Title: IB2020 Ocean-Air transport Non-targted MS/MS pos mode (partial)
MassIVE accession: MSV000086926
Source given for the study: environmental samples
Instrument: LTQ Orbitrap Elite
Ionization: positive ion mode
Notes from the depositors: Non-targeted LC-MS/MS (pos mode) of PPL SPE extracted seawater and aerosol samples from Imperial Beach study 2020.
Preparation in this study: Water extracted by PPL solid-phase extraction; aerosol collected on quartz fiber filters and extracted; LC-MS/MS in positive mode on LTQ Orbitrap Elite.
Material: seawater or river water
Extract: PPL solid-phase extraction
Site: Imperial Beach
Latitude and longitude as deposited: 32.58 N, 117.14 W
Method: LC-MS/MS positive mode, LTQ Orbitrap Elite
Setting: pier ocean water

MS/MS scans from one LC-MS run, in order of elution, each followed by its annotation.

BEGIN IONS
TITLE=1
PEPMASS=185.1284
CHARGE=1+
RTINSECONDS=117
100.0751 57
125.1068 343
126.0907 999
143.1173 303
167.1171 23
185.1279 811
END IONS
The ion is C9H17N2O2+. Class: Pyrrolidines. Estimated probability 1.00.
Assigned peaks: 185.1279 C9H17N2O2+ precursor; 143.1173 C7H15N2O+ loss of C2H2O; 126.0907 C7H12NO+ loss of C2H5NO; 125.1068 C7H13N2+ loss of C2H4O2; 100.0751 C5H10NO+ loss of C4H7NO

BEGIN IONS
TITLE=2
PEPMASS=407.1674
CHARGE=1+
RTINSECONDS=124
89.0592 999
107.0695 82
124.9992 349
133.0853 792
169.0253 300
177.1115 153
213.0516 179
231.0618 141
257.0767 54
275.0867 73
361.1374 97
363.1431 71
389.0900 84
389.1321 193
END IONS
Ion C14H32O11P+, likely [M+H]+ of C14H31O11P; structure open. Class: Organic phosphoric acids and derivatives. Estimated probability 0.94.
Assigned peaks: 257.0767 C8H18O7P+ loss of C6H14O4; 231.0618 C6H16O7P+ loss of C8H16O4; 213.0516 C6H14O6P+ loss of C8H18O5; 177.1115 C8H17O4+; 169.0253 C4H10O5P+; 133.0853 C6H13O3+; 124.9992 C2H6O4P+; 107.0695 C4H11O3+; 89.0592 C4H9O2+
Ranked candidates for C14H31O11P [M+H]+: O=P(O)(O)OCCOCCOCCOCCOCCOCCOCCO (in silico), p=0.20; something else, p=0.80

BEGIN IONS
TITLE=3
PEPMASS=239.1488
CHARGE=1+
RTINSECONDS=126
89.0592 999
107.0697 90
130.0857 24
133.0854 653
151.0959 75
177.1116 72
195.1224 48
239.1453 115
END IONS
The ion is C10H23O6+. Class: Organooxygen compounds. Possibly formed in the source. Estimated probability 1.00.
Assigned peaks: 239.1453 C10H23O6+ precursor; 195.1224 C8H19O5+ loss of C2H4O; 177.1116 C8H17O4+ loss of C2H6O2; 151.0959 C6H15O4+ loss of C4H8O2; 133.0854 C6H13O3+ loss of C4H10O3; 107.0697 C4H11O3+ loss of C6H12O3; 89.0592 C4H9O2+ loss of C6H14O4

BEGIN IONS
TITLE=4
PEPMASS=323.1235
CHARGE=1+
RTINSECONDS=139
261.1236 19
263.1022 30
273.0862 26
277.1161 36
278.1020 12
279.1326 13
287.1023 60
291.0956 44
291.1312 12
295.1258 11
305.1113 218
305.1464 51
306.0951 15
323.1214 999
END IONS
The ion is C15H19N2O6+. Estimated probability 0.94.
Assigned peaks: 323.1214 C15H19N2O6+ precursor; 306.0951 C15H16NO6+ loss of NH3; 305.1113 C15H17N2O5+ loss of H2O; 291.0956 C14H15N2O5+ loss of CH4O; 287.1023 C15H15N2O4+ loss of 2 H2O; 279.1326 C14H19N2O4+ loss of CO2; 278.1020 C14H16NO5+ loss of CH3NO; 277.1161 C14H17N2O4+ loss of CH2O2; 273.0862 C14H13N2O4+ loss of CH6O2; 263.1022 C13H15N2O4+ loss of C2H4O2

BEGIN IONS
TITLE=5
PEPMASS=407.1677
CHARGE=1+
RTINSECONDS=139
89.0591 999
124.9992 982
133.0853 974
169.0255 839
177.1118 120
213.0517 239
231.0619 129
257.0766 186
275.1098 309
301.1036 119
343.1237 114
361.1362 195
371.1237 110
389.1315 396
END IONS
Ion C14H32O11P+, likely [M+H]+ of C14H31O11P; structure open. Class: Organic phosphoric acids and derivatives. Estimated probability 0.93.
Assigned peaks: 301.1036 C10H22O8P+ loss of C4H10O3; 257.0766 C8H18O7P+ loss of C6H14O4; 231.0619 C6H16O7P+ loss of C8H16O4; 213.0517 C6H14O6P+ loss of C8H18O5; 177.1118 C8H17O4+; 169.0255 C4H10O5P+; 133.0853 C6H13O3+; 124.9992 C2H6O4P+; 89.0591 C4H9O2+
Ranked candidates for C14H31O11P [M+H]+: O=P(O)(O)OCCOCCOCCOCCOCCOCCOCCO (in silico), p=0.20; something else, p=0.80

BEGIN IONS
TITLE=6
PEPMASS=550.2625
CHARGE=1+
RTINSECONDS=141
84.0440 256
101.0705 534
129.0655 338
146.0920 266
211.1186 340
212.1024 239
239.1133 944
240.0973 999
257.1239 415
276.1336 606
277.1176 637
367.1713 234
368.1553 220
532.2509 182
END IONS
Ion C24H36N7O8+, likely [M+H]+ of C24H35N7O8; structure open. Class: Polypeptides. Estimated probability 1.00.
Assigned peaks: 532.2509 C24H34N7O7+ loss of H2O; 368.1553 C15H22N5O6+ loss of C9H14N2O2; 367.1713 C15H23N6O5+ loss of C9H13NO3; 276.1336 C14H18N3O3+; 257.1239 C10H17N4O4+; 239.1133 C10H15N4O3+; 212.1024 C9H14N3O3+; 211.1186 C9H15N4O2+; 146.0920 C5H12N3O2+; 129.0655 C5H9N2O2+; 101.0705 C4H9N2O+; 84.0440 C4H6NO+
Ranked candidates for C24H35N7O8 [M+H]+: NC(=O)CCC(N)C(=O)NC(CCC(N)=O)C(=O)NC(CCC(N)=O)C(=O)NC(Cc1ccccc1)C(=O)O (in silico), p=0.17; CC(NC(=O)CN)C(=O)NC(CCC(N)=O)C(=O)NC(CCC(N)=O)C(=O)NC(Cc1ccccc1)C(=O)O (in silico), p=0.03; something else, p=0.80

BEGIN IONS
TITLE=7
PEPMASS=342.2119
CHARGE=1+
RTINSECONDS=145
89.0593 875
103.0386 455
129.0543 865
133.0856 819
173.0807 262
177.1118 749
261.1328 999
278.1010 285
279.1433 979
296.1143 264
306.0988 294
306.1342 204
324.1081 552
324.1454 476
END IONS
Ion C14H32NO8+, likely [M+NH4]+ of C14H28O8; structure open. Estimated probability 0.92.
Assigned peaks: 279.1433 C12H23O7+ loss of C2H9NO; 261.1328 C12H21O6+ loss of C2H11NO2; 177.1118 C8H17O4+ loss of C6H15NO4; 173.0807 C8H13O4+ loss of C6H19NO4; 133.0856 C6H13O3+; 129.0543 C6H9O3+; 103.0386 C4H7O3+; 89.0593 C4H9O2+

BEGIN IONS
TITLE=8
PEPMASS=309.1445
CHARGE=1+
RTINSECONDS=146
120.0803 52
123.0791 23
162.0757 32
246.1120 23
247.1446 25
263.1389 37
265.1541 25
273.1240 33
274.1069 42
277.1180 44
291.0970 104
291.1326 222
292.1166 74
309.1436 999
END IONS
The ion is C15H21N2O5+. Estimated probability 1.00.
Assigned peaks: 309.1436 C15H21N2O5+ precursor; 292.1166 C15H18NO5+ loss of NH3; 291.1326 C15H19N2O4+ loss of H2O; 277.1180 C14H17N2O4+ loss of CH4O; 274.1069 C15H16NO4+ loss of H2O + NH3; 265.1541 C14H21N2O3+ loss of CO2; 263.1389 C14H19N2O3+ loss of CH2O2; 246.1120 C14H16NO3+ loss of CH5NO2; 162.0757 C6H12NO4+ loss of C9H9NO; 123.0791 C8H11O+ loss of C7H10N2O4; 120.0803 C8H10N+ loss of C7H11NO5

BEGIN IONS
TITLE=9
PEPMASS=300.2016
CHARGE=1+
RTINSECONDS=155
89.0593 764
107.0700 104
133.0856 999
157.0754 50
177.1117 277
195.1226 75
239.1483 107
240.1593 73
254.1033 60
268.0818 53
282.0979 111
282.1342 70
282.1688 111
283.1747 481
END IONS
C12H26O7, seen as [M+NH4]+; assigned to Hexaethylene glycol, OCCOCCOCCOCCOCCOCCO. Class: Organooxygen compounds. Estimated probability 0.92.
Assigned peaks: 283.1747 C12H27O7+ loss of NH3; 239.1483 C10H23O6+ (piece *OCCOCCOCCOCCOCCO); 195.1226 C8H19O5+ (piece *OCCOCCOCCOCCO); 133.0856 C6H13O3+ (piece *CCOCCOCCO); 107.0700 C4H11O3+ (piece *OCCOCCO); 89.0593 C4H9O2+ (piece *CCOCCO)
Ranked candidates for C12H26O7 [M+NH4]+: Hexaethylene glycol, OCCOCCOCCOCCOCCOCCO, p=0.92; something else, p=0.08

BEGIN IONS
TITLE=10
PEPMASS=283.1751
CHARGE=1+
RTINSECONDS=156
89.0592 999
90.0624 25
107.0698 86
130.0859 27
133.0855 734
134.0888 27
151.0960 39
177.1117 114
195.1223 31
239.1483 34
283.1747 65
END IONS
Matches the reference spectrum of Hexaethylene glycol. Formula C12H26O7, ion [M+H]+, structure OCCOCCOCCOCCOCCOCCO. Belongs to Organooxygen compounds. May be an in-source fragment of 9.
Assigned peaks: 283.1747 C12H27O7+ precursor; 239.1483 C10H23O6+ loss of C2H4O; 195.1223 C8H19O5+ (piece *OCCOCCOCCOCCO); 177.1117 C8H17O4+ (piece *CCOCCOCCOCCO); 151.0960 C6H15O4+ (piece *OCCOCCOCCO); 133.0855 C6H13O3+ (piece *CCOCCOCCO); 89.0592 C4H9O2+ (piece *CCOCCO)

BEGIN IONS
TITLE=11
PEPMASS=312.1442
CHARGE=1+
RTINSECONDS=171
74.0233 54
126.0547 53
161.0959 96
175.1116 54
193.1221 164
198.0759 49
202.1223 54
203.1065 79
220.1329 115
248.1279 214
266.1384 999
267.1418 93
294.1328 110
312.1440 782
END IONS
Level 2: 3-Pyrrolidineacetic acid, 2-carboxy-4-[(1Z,3E,5R)-5-carboxy-1-methyl-1,3-hexadien-1-yl]-, (2S,3S,4S)- | C15H21NO6 | [M+H]+ | CC(=CC=CC(C)C(=O)O)C1CNC(C(=O)O)C1CC(=O)O. Compound class: Carboxylic acids and derivatives.
Assigned peaks: 312.1440 C15H22NO6+ precursor; 294.1328 C15H20NO5+ loss of H2O; 266.1384 C14H20NO4+ loss of CH2O2; 248.1279 C14H18NO3+ loss of CH2O2 + H2O; 220.1329 C13H18NO2+ loss of C2H4O4; 203.1065 C13H15O2+ loss of C2H7NO4; 202.1223 C13H16NO+ loss of C2H6O5; 198.0759 C9H12NO4+ loss of C6H10O2; 193.1221 C12H17O2+ loss of C3H5NO4; 175.1116 C12H15O+ loss of C3H7NO5; 161.0959 C11H13O+ loss of C4H9NO5; 126.0547 C6H8NO2+ loss of C9H14O4; 74.0233 C2H4NO2+

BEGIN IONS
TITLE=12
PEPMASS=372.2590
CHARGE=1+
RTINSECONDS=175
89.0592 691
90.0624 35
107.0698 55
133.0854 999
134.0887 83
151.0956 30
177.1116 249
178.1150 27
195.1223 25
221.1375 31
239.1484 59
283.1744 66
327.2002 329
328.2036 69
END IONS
Ion C16H38NO8+, likely [M+NH4]+ of C16H34O8; structure open. Class: Organooxygen compounds. Estimated probability 0.98.
Assigned peaks: 327.2002 C14H31O8+ loss of C2H7N; 283.1744 C12H27O7+ loss of C4H11NO; 239.1484 C10H23O6+ loss of C6H15NO2; 177.1116 C8H17O4+ loss of C8H21NO4; 133.0854 C6H13O3+; 107.0698 C4H11O3+; 89.0592 C4H9O2+
Ranked candidates for C16H34O8 [M+NH4]+: CCOCCOCCOCCOCCOCCOCCOCCO, p=0.30; something else, p=0.70

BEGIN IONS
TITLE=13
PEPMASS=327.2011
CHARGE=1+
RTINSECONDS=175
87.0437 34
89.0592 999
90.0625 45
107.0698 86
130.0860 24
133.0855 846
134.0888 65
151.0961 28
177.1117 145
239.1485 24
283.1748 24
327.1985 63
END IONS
The ion is C14H31O8+. Estimated probability 1.00.
Assigned peaks: 327.1985 C14H31O8+ precursor; 177.1117 C8H17O4+ loss of C6H14O4; 133.0855 C6H13O3+ loss of C8H18O5; 107.0698 C4H11O3+; 89.0592 C4H9O2+

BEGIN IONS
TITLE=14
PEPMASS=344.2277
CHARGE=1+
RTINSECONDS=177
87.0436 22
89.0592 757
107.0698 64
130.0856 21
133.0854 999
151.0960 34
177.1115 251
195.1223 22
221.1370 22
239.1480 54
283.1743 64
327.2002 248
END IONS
C14H30O8, seen as [M+NH4]+; assigned to heptaethylene glycol, OCCOCCOCCOCCOCCOCCOCCO. Class: Organooxygen compounds. Estimated probability 0.96.
Assigned peaks: 327.2002 C14H31O8+ loss of NH3; 283.1743 C12H27O7+ (piece *OCCOCCOCCOCCOCCOCCO); 239.1480 C10H23O6+ (piece *OCCOCCOCCOCCOCCO); 177.1115 C8H17O4+ (piece *CCOCCOCCOCCO); 133.0854 C6H13O3+ (piece *CCOCCOCCO); 107.0698 C4H11O3+ (piece *OCCOCCO); 89.0592 C4H9O2+ (piece *CCOCCO)
Ranked candidates for C14H30O8 [M+NH4]+: heptaethylene glycol, OCCOCCOCCOCCOCCOCCOCCO, p=0.96; something else, p=0.04

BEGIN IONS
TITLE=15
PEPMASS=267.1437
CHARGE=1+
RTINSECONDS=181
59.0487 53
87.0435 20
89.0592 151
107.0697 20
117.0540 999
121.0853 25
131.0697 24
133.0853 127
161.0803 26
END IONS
The ion is C11H23O7+. Class: Carboxylic acids and derivatives. Estimated probability 1.00.
Assigned peaks: 133.0853 C6H13O3+ loss of C5H10O4; 117.0540 C5H9O3+ loss of C6H14O4; 89.0592 C4H9O2+ loss of C7H14O5; 59.0487 C3H7O+

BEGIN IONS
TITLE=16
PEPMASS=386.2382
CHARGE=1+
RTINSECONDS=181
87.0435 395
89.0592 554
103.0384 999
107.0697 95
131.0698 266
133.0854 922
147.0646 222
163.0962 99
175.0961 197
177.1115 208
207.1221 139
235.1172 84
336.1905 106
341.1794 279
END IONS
Ion C16H36NO9+, likely [M+NH4]+ of C16H32O9; structure open. Estimated probability 0.96.
Assigned peaks: 341.1794 C14H29O9+ loss of C2H7N; 207.1221 C9H19O5+ loss of C7H17NO4; 177.1115 C8H17O4+; 175.0961 C8H15O4+; 163.0962 C7H15O4+; 147.0646 C6H11O4+; 133.0854 C6H13O3+; 131.0698 C6H11O3+; 107.0697 C4H11O3+; 103.0384 C4H7O3+; 89.0592 C4H9O2+; 87.0435 C4H7O2+
Ranked candidates for C16H32O9 [M+NH4]+: CCOC(=O)COCCOCCOCCOCCOCCOCCO, p=0.14; something else, p=0.86

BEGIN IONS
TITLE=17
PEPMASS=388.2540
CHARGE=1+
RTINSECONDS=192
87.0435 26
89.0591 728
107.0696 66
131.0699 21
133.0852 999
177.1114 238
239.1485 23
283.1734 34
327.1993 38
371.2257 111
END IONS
C16H34O9, seen as [M+NH4]+; assigned to Octaethylene glycol, OCCOCCOCCOCCOCCOCCOCCOCCO. Class: Organooxygen compounds. Estimated probability 0.90.
Assigned peaks: 371.2257 C16H35O9+ loss of NH3; 177.1114 C8H17O4+ (piece *CCOCCOCCOCCO); 133.0852 C6H13O3+ (piece *CCOCCOCCO); 107.0696 C4H11O3+ (piece *OCCOCCO); 89.0591 C4H9O2+ (piece *CCOCCO)
Ranked candidates for C16H34O9 [M+NH4]+: Octaethylene glycol, OCCOCCOCCOCCOCCOCCOCCOCCO, p=0.90; something else, p=0.10

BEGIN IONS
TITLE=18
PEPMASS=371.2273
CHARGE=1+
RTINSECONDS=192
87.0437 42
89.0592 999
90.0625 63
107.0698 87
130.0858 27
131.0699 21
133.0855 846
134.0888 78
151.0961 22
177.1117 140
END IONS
The ion is C16H35O9+. Class: Organooxygen compounds. Estimated probability 0.99.
Assigned peaks: 177.1117 C8H17O4+ loss of C8H18O5; 133.0855 C6H13O3+; 107.0698 C4H11O3+; 89.0592 C4H9O2+; 87.0437 C4H7O2+

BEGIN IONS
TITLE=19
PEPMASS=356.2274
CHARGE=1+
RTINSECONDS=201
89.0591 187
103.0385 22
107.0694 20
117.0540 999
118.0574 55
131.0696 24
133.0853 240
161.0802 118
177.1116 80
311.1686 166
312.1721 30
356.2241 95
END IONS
Ion C15H34NO8+, likely [M+NH4]+ of C15H30O8; structure open. Estimated probability 0.96.
Assigned peaks: 356.2241 C15H34NO8+ precursor; 311.1686 C13H27O8+ loss of C2H7N; 177.1116 C8H17O4+ loss of C7H17NO4; 161.0802 C7H13O4+ loss of C8H21NO4; 133.0853 C6H13O3+; 117.0540 C5H9O3+; 89.0591 C4H9O2+
Ranked candidates for C15H30O8 [M+NH4]+: CCOCCOCCOCCOCCOCCOCC(=O)OC, p=0.30; CCOC(=O)CCOCCOCCOCCOCCOCCO, p=0.04; something else, p=0.66

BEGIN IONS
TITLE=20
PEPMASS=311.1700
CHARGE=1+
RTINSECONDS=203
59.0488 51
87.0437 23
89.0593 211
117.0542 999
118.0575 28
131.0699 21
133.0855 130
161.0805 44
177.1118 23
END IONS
The ion is C13H27O8+. Class: Carboxylic acids and derivatives. Estimated probability 1.00.
Assigned peaks: 161.0805 C7H13O4+ loss of C6H14O4; 133.0855 C6H13O3+ loss of C7H14O5; 117.0542 C5H9O3+ loss of C8H18O5; 89.0593 C4H9O2+; 59.0488 C3H7O+

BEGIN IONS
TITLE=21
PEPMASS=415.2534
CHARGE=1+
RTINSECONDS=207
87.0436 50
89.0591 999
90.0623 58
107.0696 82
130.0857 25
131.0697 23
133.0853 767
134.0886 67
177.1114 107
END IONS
[M+H]+ of C18H38O10. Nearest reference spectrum Nonaethylene glycol, OCCOCCOCCOCCOCCOCCOCCOCCOCCO; the fit is partial, so an isomer is as likely. Compound class: Organic oxygen compounds > Organooxygen compounds.
Assigned peaks: 177.1114 C8H17O4+; 133.0853 C6H13O3+; 131.0697 C6H11O3+; 107.0696 C4H11O3+; 89.0591 C4H9O2+; 87.0436 C4H7O2+

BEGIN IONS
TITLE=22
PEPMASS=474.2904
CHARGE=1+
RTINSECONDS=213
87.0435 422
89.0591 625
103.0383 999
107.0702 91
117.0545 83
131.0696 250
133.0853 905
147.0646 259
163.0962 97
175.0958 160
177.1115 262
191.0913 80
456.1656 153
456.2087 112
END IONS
Ion C20H44NO11+, likely [M+NH4]+ of C20H40O11; structure open. Estimated probability 0.95.
Assigned peaks: 191.0913 C8H15O5+; 177.1115 C8H17O4+; 175.0958 C8H15O4+; 163.0962 C7H15O4+; 147.0646 C6H11O4+; 133.0853 C6H13O3+; 131.0696 C6H11O3+; 117.0545 C5H9O3+; 107.0702 C4H11O3+; 103.0383 C4H7O3+; 89.0591 C4H9O2+; 87.0435 C4H7O2+
Ranked candidates for C20H40O11 [M+NH4]+: CCOC(=O)COCCOCCOCCOCCOCCOCCOCCOCCO (in silico), p=0.19; something else, p=0.81

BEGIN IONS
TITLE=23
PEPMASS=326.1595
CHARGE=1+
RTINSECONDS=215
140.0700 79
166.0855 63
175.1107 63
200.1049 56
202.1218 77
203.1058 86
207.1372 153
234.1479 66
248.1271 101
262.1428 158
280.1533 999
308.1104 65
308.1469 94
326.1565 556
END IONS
Level 3: related to the [M+H]+ ion of 3-Pyrrolidineacetic acid, 2-carboxy-4-[(1Z,3E,5R)-5-carboxy-1-methyl-1,3-hexadien-1-yl]-, (2S,3S,4S)-, CC(=CC=CC(C)C(=O)O)C1CNC(C(=O)O)C1CC(=O)O, with +CH2 (+14.0157 Da). That gives C16H23NO6 ([M+H]+). The scaffold is a hypothesis.
Assigned peaks: 326.1565 C16H24NO6+ precursor; 308.1469 C16H22NO5+ loss of H2O; 280.1533 C15H22NO4+ loss of CH2O2; 262.1428 C15H20NO3+ loss of CH2O2 + H2O; 248.1271 C14H18NO3+ loss of C2H6O3; 234.1479 C14H20NO2+ loss of C2H4O4; 207.1372 C13H19O2+ loss of C3H5NO4; 203.1058 C13H15O2+ loss of C3H9NO4; 202.1218 C13H16NO+ loss of C3H8O5; 175.1107 C12H15O+ loss of C4H9NO5; 166.0855 C9H12NO2+ loss of C7H12O4; 140.0700 C7H10NO2+ loss of C9H14O4

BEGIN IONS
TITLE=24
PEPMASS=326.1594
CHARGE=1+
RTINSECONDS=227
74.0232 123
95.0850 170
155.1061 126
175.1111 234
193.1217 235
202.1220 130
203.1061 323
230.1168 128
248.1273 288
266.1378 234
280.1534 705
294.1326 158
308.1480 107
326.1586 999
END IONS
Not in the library, but it fragments like 3-Pyrrolidineacetic acid, 2-carboxy-4-[(1Z,3E,5R)-5-carboxy-1-methyl-1,3-hexadien-1-yl]-, (2S,3S,4S)- (CC(=CC=CC(C)C(=O)O)C1CNC(C(=O)O)C1CC(=O)O) offset by +14.0157 = +CH2. So [M+H]+ of C16H23NO6. The scaffold is a hypothesis.
Assigned peaks: 326.1586 C16H24NO6+ precursor; 308.1480 C16H22NO5+ loss of H2O; 294.1326 C15H20NO5+ loss of CH4O; 280.1534 C15H22NO4+ loss of CH2O2; 266.1378 C14H20NO4+ loss of C2H4O2; 248.1273 C14H18NO3+ loss of C2H6O3; 230.1168 C14H16NO2+ loss of C2H8O4; 203.1061 C13H15O2+ loss of C3H9NO4; 202.1220 C13H16NO+ loss of C3H8O5; 193.1217 C12H17O2+ loss of C4H7NO4; 175.1111 C12H15O+ loss of C4H9NO5; 155.1061 C9H15O2+ loss of C7H9NO4; 95.0850 C7H11+

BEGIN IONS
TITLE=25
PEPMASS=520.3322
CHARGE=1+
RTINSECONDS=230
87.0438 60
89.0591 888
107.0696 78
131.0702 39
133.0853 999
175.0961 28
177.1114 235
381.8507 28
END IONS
Putatively undecaethylene glycol (C22H46O12, [M+NH4]+): C(COCCOCCOCCO)OCCOCCOCCOCCOCCOCCOCCO. Class: Organic oxygen compounds > Organooxygen compounds.
Assigned peaks: 177.1114 C8H17O4+ (piece *CCOCCOCCOCCO); 175.0961 C8H15O4+; 133.0853 C6H13O3+ (piece *CCOCCOCCO); 131.0702 C6H11O3+; 89.0591 C4H9O2+ (piece *CCOCCO); 87.0438 C4H7O2+

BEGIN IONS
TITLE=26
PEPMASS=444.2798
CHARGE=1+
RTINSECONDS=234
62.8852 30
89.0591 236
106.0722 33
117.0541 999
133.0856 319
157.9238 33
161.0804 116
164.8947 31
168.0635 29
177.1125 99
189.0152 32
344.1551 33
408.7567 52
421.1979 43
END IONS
Ion C19H42NO10+, likely [M+NH4]+ of C19H38O10; structure open. Class: Carboxylic acids and derivatives. Estimated probability 0.93.
Assigned peaks: 161.0804 C7H13O4+; 133.0856 C6H13O3+; 117.0541 C5H9O3+; 89.0591 C4H9O2+
Ranked candidates for C19H38O10 [M+NH4]+: CCOC(=O)CCOCCOCCOCCOCCOCCOCCOCCO, p=0.30; CCOCCOCCOCCOCCOCCOCCOCCOCC(=O)OC, p=0.22; something else, p=0.48

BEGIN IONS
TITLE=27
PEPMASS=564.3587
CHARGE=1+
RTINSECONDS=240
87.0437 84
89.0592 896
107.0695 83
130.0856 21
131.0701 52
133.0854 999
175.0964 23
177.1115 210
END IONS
[M+NH4]+ of C24H50O13. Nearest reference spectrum dodecaethylene glycol, OCCOCCOCCOCCOCCOCCOCCOCCOCCOCCOCCOCCO; the fit is partial, so an isomer is as likely. (Organic oxygen compounds > Organooxygen compounds).
Assigned peaks: 177.1115 C8H17O4+; 175.0964 C8H15O4+; 133.0854 C6H13O3+; 131.0701 C6H11O3+; 89.0592 C4H9O2+; 87.0437 C4H7O2+

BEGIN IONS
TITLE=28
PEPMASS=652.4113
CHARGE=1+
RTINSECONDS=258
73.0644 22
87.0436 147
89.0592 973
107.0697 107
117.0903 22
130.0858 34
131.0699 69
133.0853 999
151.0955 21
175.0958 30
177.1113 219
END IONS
Formula C28H58O15, ion [M+NH4]+. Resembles HO-PEG14-OH (OCCOCCOCCOCCOCCOCCOCCOCCOCCOCCOCCOCCOCCOCCO) but not peak for peak; possibly an isomer.
Assigned peaks: 177.1113 C8H17O4+; 175.0958 C8H15O4+; 133.0853 C6H13O3+; 131.0699 C6H11O3+; 117.0903 C6H13O2+; 89.0592 C4H9O2+; 87.0436 C4H7O2+; 73.0644 C4H9O+

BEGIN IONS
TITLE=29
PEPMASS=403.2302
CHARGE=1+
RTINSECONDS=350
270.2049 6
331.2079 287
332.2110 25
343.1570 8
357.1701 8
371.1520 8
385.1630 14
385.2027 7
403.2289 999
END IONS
Ion C18H36NaO8+, likely [M+Na]+ of C18H36O8; structure open. Class: Carboxylic acids and derivatives. Estimated probability 0.97.
Assigned peaks: 403.2289 C18H36NaO8+ precursor; 331.2079 C15H32NaO6+ loss of C3H4O2
Ranked candidates for C18H36O8 [M+Na]+: CCC(C)COCCOCCOCCOCCOCCOCCC(=O)O, p=0.27; CCCCCOCCOCCOCCOCCOCCOCCC(=O)O, p=0.22; CC(O)COC(C)COC(C)COC(C)COC(C)COCCC(=O)O, p=0.05; something else, p=0.46

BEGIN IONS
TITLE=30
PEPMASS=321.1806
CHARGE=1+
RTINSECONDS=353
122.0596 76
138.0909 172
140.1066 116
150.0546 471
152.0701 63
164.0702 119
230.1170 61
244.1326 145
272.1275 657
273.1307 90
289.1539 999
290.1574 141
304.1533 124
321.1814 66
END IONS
Ion C17H25N2O4+, likely [M+H]+ of C17H24N2O4; structure open. Estimated probability 0.86.
Assigned peaks: 321.1814 C17H25N2O4+ precursor; 304.1533 C17H22NO4+ loss of NH3; 289.1539 C16H21N2O3+ loss of CH4O; 272.1275 C16H18NO3+ loss of CH7NO; 244.1326 C15H18NO2+ loss of C2H7NO2; 230.1170 C14H16NO2+ loss of C3H9NO2; 164.0702 C9H10NO2+ loss of C8H15NO2; 152.0701 C8H10NO2+ loss of C9H15NO2; 150.0546 C8H8NO2+ loss of C9H17NO2; 140.1066 C8H14NO+ loss of C9H11NO3; 138.0909 C8H12NO+ loss of C9H13NO3; 122.0596 C7H8NO+ loss of C10H17NO3
